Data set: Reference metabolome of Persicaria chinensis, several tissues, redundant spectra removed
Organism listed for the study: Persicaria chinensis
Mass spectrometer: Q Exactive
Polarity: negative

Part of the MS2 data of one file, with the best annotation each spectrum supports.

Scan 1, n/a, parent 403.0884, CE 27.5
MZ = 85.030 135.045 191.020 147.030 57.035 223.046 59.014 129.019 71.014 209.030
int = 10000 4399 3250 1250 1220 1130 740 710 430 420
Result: C16H19O12-; most likely C16H20O12 as [M-H]-. No structure assigned.
Peak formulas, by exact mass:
- 223.046 C7H11O8-
- 209.030 C6H9O8-
- 191.020 C6H7O7-
- 147.030 C5H7O5-
- 135.045 C8H7O2-
- 129.019 C5H5O4-
- 85.030 C4H5O2-
- 71.014 C3H3O2-
- 59.014 C2H3O2-
- 57.035 C3H5O-
Possible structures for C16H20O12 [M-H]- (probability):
- COc1cc(C(O)CC(=O)OC(C(=O)O)C(O)C(O)C(O)C(=O)O)ccc1O (in silico), p=0.11
- COc1cc(CCC(=O)OC(C(=O)O)C(O)C(O)C(O)C(=O)O)c(O)cc1O (in silico), p=0.03
- other, p=0.86

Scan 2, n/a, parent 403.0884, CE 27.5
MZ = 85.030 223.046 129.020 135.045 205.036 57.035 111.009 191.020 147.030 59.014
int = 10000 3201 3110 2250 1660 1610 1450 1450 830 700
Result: C16H19O12-; most likely C16H20O12 as [M-H]-. No structure assigned.
Peak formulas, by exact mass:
- 223.046 C7H11O8-
- 205.036 C7H9O7-
- 191.020 C6H7O7-
- 147.030 C5H7O5-
- 135.045 C8H7O2-
- 129.020 C5H5O4-
- 111.009 C5H3O3-
- 85.030 C4H5O2-
- 59.014 C2H3O2-
- 57.035 C3H5O-
Possible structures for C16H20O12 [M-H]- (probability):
- COc1cc(C(O)CC(=O)OC(C(=O)O)C(O)C(O)C(O)C(=O)O)ccc1O (in silico), p=0.11
- COc1cc(CCC(=O)OC(C(=O)O)C(O)C(O)C(O)C(=O)O)c(O)cc1O (in silico), p=0.03
- other, p=0.86

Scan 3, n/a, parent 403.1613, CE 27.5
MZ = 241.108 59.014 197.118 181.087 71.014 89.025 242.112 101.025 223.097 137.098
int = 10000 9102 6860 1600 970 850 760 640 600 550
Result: The ion is C18H27O10-.
Peak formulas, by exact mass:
- 241.108 C12H17O5-
- 223.097 C12H15O4-
- 197.118 C11H17O3-
- 181.087 C10H13O3-
- 137.098 C9H13O-
- 101.025 C4H5O3-
- 89.025 C3H5O3-
- 71.014 C3H3O2-
- 59.014 C2H3O2-

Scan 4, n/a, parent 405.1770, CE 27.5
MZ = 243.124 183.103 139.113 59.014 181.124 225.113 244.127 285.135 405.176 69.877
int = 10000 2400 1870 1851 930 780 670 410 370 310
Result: The ion is C18H29O10-.
Peak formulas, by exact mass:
- 405.176 C18H29O10- precursor
- 285.135 C14H21O6-
- 243.124 C12H19O5-
- 225.113 C12H17O4-
- 183.103 C10H15O3-
- 181.124 C11H17O2-
- 139.113 C9H15O-
- 59.014 C2H3O2-

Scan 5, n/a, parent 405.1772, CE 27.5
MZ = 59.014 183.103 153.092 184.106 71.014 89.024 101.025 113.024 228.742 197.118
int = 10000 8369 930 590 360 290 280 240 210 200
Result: The ion is C18H29O10-.
Peak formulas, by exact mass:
- 183.103 C10H15O3-
- 153.092 C9H13O2-
- 59.014 C2H3O2-

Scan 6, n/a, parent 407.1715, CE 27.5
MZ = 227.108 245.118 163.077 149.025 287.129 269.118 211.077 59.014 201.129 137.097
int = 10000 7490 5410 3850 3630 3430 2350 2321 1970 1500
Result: C21H27O8-; most likely C21H28O8 as [M-H]-. No structure assigned.
Peak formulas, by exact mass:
- 287.129 C17H19O4-
- 269.118 C17H17O3-
- 245.118 C15H17O3-
- 227.108 C15H15O2-
- 211.077 C14H11O2-
- 201.129 C14H17O-
- 163.077 C10H11O2-
- 149.025 C8H5O3-
- 137.097 C9H13O-
- 59.014 C2H3O2-

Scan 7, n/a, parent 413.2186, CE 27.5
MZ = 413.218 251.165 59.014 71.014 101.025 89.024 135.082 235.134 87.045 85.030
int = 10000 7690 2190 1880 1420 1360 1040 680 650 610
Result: The ion is C21H33O8-.
Peak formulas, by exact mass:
- 413.218 C21H33O8- precursor
- 251.165 C15H23O3-
- 235.134 C14H19O3-
- 135.082 C9H11O-
- 101.025 C4H5O3-
- 89.024 C3H5O3-
- 87.045 C4H7O2-
- 85.030 C4H5O2-
- 71.014 C3H3O2-
- 59.014 C2H3O2-

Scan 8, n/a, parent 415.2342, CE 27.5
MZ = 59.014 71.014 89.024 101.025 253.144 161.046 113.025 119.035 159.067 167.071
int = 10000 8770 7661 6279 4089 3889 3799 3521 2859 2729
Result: The ion is C21H35O8-. Likely class: Prenol lipids.
Peak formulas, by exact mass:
- 253.144 C14H21O4-
- 167.071 C9H11O3-
- 161.046 C6H9O5-
- 159.067 C7H11O4-
- 119.035 C4H7O4-
- 113.025 C5H5O3-
- 101.025 C4H5O3-
- 89.024 C3H5O3-
- 71.014 C3H3O2-
- 59.014 C2H3O2-

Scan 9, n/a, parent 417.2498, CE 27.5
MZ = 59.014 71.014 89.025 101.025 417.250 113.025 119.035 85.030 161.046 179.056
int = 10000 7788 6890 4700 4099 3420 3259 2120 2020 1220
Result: The ion is C21H37O8-. Likely class: Prenol lipids.
Peak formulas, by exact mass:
- 417.250 C21H37O8- precursor
- 179.056 C6H11O6-
- 161.046 C6H9O5-
- 119.035 C4H7O4-
- 113.025 C5H5O3-
- 101.025 C4H5O3-
- 89.025 C3H5O3-
- 85.030 C4H5O2-
- 71.014 C3H3O2-
- 59.014 C2H3O2-

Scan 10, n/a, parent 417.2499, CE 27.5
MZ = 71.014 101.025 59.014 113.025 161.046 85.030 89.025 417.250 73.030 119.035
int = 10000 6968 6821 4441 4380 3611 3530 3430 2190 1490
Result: C21H37O8-; most likely C21H38O8 as [M-H]-. No structure assigned. Likely class: Prenol lipids.
Peak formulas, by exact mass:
- 417.250 C21H37O8- precursor
- 161.046 C6H9O5-
- 119.035 C4H7O4-
- 113.025 C5H5O3-
- 101.025 C4H5O3-
- 89.025 C3H5O3-
- 85.030 C4H5O2-
- 73.030 C3H5O2-
- 71.014 C3H3O2-
- 59.014 C2H3O2-

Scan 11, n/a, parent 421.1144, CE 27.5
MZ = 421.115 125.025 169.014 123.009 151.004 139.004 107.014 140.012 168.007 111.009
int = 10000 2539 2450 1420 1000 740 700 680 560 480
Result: C20H21O10-; most likely C20H22O10 as [M-H]-. No structure assigned. Likely class: Benzene and substituted derivatives.
Peak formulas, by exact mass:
- 421.115 C20H21O10- precursor
- 169.014 C7H5O5-
- 168.007 C7H4O5-•
- 140.012 C6H4O4-•
- 125.025 C6H5O3-
- 111.009 C5H3O3-

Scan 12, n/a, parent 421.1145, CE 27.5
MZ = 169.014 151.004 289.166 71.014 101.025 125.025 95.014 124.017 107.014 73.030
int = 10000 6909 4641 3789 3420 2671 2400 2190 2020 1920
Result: C20H21O10-; most likely C20H22O10 as [M-H]-. No structure assigned. Likely class: Benzene and substituted derivatives.
Peak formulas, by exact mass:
- 169.014 C7H5O5-
- 125.025 C6H5O3-
- 124.017 C6H4O3-•
- 101.025 C4H5O3-
- 95.014 C5H3O2-
- 73.030 C3H5O2-
- 71.014 C3H3O2-
